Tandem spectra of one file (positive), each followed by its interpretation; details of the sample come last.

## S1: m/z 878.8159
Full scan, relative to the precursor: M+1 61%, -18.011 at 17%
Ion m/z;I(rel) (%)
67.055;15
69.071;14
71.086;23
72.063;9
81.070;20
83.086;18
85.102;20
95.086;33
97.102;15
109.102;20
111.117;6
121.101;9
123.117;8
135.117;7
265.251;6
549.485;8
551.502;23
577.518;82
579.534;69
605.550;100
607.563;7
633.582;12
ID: Level 3: TG 52:1 | C55H104O6 | [M+NH4]+. Sum composition; the individual chains are not resolved. It comes off at 17.4 min. Energy setting: 30.
Fragment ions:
- 633.582 = C41H77O4+
- 135.117 = C10H15+
- 123.117 = C9H15+
- 121.101 = C9H13+
- 111.117 = C8H15+
- 109.102 = C8H13+
- 97.102 = C7H13+
- 95.086 = C7H11+
- 85.102 = C6H13+
- 83.086 = C6H11+
- 81.070 = C6H9+
- 71.086 = C5H11+
- 69.071 = C5H9+
- 67.055 = C5H7+

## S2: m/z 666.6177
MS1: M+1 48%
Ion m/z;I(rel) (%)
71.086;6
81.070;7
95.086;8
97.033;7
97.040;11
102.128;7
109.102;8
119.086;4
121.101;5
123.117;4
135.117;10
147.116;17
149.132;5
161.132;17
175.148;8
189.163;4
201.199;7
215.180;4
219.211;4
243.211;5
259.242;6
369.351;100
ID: [M+NH4]+ of CE 18:2, C45H76O2 (rule-based lipid annotation). It comes off at 17.4 min. Energy setting: 30.
Fragment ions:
- 259.242 = C19H31+
- 243.211 = C18H27+
- 215.180 = C16H23+
- 175.148 = C13H19+
- 161.132 = C12H17+
- 149.132 = C11H17+
- 147.116 = C11H15+
- 135.117 = C10H15+
- 123.117 = C9H15+
- 121.101 = C9H13+
- 119.086 = C9H11+
- 109.102 = C8H13+
- 102.128 = C6H16N+
- 95.086 = C7H11+
- 81.070 = C6H9+
- 71.086 = C5H11+

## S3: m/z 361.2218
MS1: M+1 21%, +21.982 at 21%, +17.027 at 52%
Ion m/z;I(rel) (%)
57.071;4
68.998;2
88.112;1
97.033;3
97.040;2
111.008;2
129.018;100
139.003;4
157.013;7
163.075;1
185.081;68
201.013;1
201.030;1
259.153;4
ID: Tributyl citrate, C18H32O7, [M+H]+, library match (level 2). SMILES CCCCOC(=O)CC(O)(CC(=O)OCCCC)C(=O)OCCCC. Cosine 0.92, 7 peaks. It comes off at 17.6 min. Energy setting: 30.
Fragment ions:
- 185.081 = C9H13O4+
- 157.013 = C6H5O5+
- 129.018 = C5H5O4+
- 111.008 = C5H3O3+
- 68.998 = C3HO2+
- 57.071 = C4H9+

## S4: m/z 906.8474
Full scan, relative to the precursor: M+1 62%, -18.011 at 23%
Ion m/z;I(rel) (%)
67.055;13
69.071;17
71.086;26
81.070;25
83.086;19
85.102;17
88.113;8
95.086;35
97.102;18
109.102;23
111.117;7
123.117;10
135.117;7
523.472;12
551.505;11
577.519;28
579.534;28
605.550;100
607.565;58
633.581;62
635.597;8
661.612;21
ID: Lipid: TG 54:1 (C57H108O6, [M+NH4]+). Only the total of carbons and double bonds is known. It comes off at 17.7 min. Energy setting: 30.
Fragment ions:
- 577.519 = C37H69O4+
- 551.505 = C35H67O4+
- 523.472 = C33H63O4+
- 135.117 = C10H15+
- 123.117 = C9H15+
- 111.117 = C8H15+
- 109.102 = C8H13+
- 97.102 = C7H13+
- 95.086 = C7H11+
- 88.113 = C5H14N+
- 85.102 = C6H13+
- 83.086 = C6H11+
- 81.070 = C6H9+
- 71.086 = C5H11+
- 69.071 = C5H9+
- 67.055 = C5H7+

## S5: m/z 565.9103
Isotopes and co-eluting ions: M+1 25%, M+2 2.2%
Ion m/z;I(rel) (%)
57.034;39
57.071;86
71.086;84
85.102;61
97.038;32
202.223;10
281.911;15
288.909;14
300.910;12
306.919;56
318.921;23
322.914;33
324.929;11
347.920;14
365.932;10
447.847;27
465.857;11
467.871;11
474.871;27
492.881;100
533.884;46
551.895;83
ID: Unknown. It comes off at 17.7 min. Energy setting: 30.

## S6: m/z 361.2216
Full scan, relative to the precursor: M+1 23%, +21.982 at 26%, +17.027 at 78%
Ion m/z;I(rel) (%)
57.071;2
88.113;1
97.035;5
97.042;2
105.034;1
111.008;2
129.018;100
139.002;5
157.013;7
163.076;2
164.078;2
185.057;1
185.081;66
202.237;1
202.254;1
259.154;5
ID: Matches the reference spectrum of Tributyl citrate. Formula C18H32O7, ion [M+H]+, structure CCCCOC(=O)CC(O)(CC(=O)OCCCC)C(=O)OCCCC. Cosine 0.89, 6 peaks. It comes off at 17.4 min. Energy setting: 30.
Fragment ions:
- 185.081 = C9H13O4+
- 157.013 = C6H5O5+
- 129.018 = C5H5O4+
- 111.008 = C5H3O3+
- 57.071 = C4H9+

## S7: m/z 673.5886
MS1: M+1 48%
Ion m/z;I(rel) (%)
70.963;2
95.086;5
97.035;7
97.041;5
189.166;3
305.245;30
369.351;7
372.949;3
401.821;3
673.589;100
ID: Lipid CE 18:1 (C45H78O2, [M+Na]+); chains and positions are not fixed. Confidence 0.97. It comes off at 17.7 min. Energy setting: 30.
Fragment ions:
- 673.589 = precursor
- 305.245 = C18H34NaO2+
- 95.086 = C7H11+

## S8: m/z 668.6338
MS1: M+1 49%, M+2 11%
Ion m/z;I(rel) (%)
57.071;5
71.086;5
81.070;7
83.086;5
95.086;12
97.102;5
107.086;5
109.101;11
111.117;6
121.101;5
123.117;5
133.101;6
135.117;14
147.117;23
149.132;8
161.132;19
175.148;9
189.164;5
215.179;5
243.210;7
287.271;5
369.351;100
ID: cholesteryl ester; CE 18:1; C45H78O2; [M+NH4]+. It comes off at 17.4 min. Energy setting: 30.
Fragment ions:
- 215.179 = C16H23+
- 189.164 = C14H21+
- 175.148 = C13H19+
- 161.132 = C12H17+
- 149.132 = C11H17+
- 147.117 = C11H15+
- 135.117 = C10H15+
- 133.101 = C10H13+
- 123.117 = C9H15+
- 121.101 = C9H13+
- 111.117 = C8H15+
- 109.101 = C8H13+
- 107.086 = C8H11+
- 97.102 = C7H13+
- 95.086 = C7H11+
- 83.086 = C6H11+
- 81.070 = C6H9+
- 71.086 = C5H11+
- 57.071 = C4H9+

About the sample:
Sample origin: Mus musculus
Mass spectrometer: Thermo Q Exactive Plus Orbitrap
Run details: method: positive ionization, reversed phase lipidomics; material: Neuro2A cells; strain: N2A Piezo1 knockout cell line; time: 48 hours after transfection; chromatography: Reversed phase; Agilent InfinityLab Poroshell 120 EC-C18 (100 x 3mm,2.7um)
Study: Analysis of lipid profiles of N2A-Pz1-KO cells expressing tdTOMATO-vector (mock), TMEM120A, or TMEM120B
